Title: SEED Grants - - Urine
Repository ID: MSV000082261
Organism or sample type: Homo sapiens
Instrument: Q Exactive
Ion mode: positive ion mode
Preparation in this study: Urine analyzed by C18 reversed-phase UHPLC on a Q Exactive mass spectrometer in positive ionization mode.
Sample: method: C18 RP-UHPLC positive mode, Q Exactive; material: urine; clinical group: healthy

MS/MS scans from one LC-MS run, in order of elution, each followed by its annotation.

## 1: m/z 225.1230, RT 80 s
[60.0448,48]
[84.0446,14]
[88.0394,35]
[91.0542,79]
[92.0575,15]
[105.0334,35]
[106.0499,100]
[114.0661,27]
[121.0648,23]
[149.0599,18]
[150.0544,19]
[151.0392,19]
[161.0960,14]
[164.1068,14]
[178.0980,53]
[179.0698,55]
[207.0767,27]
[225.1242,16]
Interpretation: C11H17N2O3+; most likely C11H16N2O3 as [M+H]+. No structure assigned.
Peak formulas, by exact mass: 60.0448 C2H6NO+; 84.0446 C4H6NO+; 88.0394 C3H6NO2+; 91.0542 C7H7+; 105.0334 C7H5O+; 106.0499 C3H8NO3+; 121.0648 C8H9O+; 149.0599 C9H9O2+; 150.0544 C8H8NO2+; 151.0392 C8H7O3+; 164.1068 C10H14NO+; 179.0698 C10H11O3+; 225.1242 C11H17N2O3+ (precursor)

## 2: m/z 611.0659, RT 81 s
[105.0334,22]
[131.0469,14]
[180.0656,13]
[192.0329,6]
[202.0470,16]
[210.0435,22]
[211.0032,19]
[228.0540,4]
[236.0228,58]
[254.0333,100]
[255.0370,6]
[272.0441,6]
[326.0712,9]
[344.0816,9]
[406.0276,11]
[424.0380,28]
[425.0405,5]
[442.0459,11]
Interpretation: Unassigned.

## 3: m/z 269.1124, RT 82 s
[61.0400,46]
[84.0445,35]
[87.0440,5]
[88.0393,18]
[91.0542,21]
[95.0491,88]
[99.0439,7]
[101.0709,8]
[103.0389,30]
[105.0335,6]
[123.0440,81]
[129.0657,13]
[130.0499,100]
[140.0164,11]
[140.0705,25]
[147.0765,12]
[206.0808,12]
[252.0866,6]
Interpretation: C12H17N2O5+; most likely C12H16N2O5 as [M+H]+. No structure assigned. Likely class: Carboxylic acids and derivatives.
Peak formulas, by exact mass: 84.0445 C4H6NO+; 87.0440 C4H7O2+; 88.0393 C3H6NO2+; 91.0542 C7H7+; 95.0491 C6H7O+; 99.0439 C5H7O2+; 101.0709 C4H9N2O+; 103.0389 C4H7O3+; 105.0335 C7H5O+; 123.0440 C7H7O2+; 129.0657 C5H9N2O2+; 130.0499 C5H8NO3+; 140.0705 C7H10NO2+; 147.0765 C5H11N2O3+; 206.0808 C11H12NO3+; 252.0866 C12H14NO5+

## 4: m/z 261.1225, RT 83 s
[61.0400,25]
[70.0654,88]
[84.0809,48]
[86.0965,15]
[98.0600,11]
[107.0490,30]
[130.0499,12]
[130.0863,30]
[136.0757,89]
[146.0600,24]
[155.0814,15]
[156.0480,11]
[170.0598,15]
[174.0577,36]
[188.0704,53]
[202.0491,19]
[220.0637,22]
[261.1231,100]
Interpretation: cyclo(tyrosyl-prolyl), O=C1NC(Cc2ccc(O)cc2)C(=O)N2CCCC12 or a close isomer (C14H16N2O3, [M+H]+).
Possible structures for C14H16N2O3 [M+H]+ (probability): cyclo(tyrosyl-prolyl), O=C1NC(Cc2ccc(O)cc2)C(=O)N2CCCC12, p=100%; not listed, p=0%
Peak formulas, by exact mass: 70.0654 C4H8N+; 84.0809 C5H10N+; 86.0965 C5H12N+; 98.0600 C5H8NO+; 107.0490 C7H7O+; 130.0499 C5H8NO3+; 130.0863 C6H12NO2+; 136.0757 C8H10NO+; 146.0600 C9H8NO+; 155.0814 C7H11N2O2+; 170.0598 C11H8NO+; 188.0704 C11H10NO2+; 202.0491 C11H8NO3+; 261.1231 C14H17N2O3+ (precursor)

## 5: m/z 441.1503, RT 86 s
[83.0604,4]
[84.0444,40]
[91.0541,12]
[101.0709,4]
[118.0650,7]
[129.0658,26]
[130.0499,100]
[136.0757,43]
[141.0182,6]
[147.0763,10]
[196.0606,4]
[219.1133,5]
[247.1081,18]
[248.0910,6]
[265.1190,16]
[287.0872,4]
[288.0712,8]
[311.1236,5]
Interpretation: C19H25N2O10+; most likely C19H24N2O10 as [M+H]+. No structure assigned.
Possible structures for C19H24N2O10 [M+H]+ (probability): NC(=O)CCC(NC(=O)Cc1ccccc1)C(=O)OC1OC(C(=O)O)C(O)C(O)C1O (in silico), p=13%; not listed, p=87%
Peak formulas, by exact mass: 83.0604 C4H7N2+; 84.0444 C4H6NO+; 91.0541 C7H7+; 118.0650 C8H8N+; 129.0658 C5H9N2O2+; 130.0499 C5H8NO3+; 136.0757 C8H10NO+; 141.0182 C6H5O4+; 147.0763 C5H11N2O3+; 219.1133 C12H15N2O2+; 247.1081 C13H15N2O3+; 248.0910 C13H14NO4+; 265.1190 C13H17N2O4+; 287.0872 C11H15N2O7+; 288.0712 C11H14NO8+; 311.1236 C14H19N2O6+
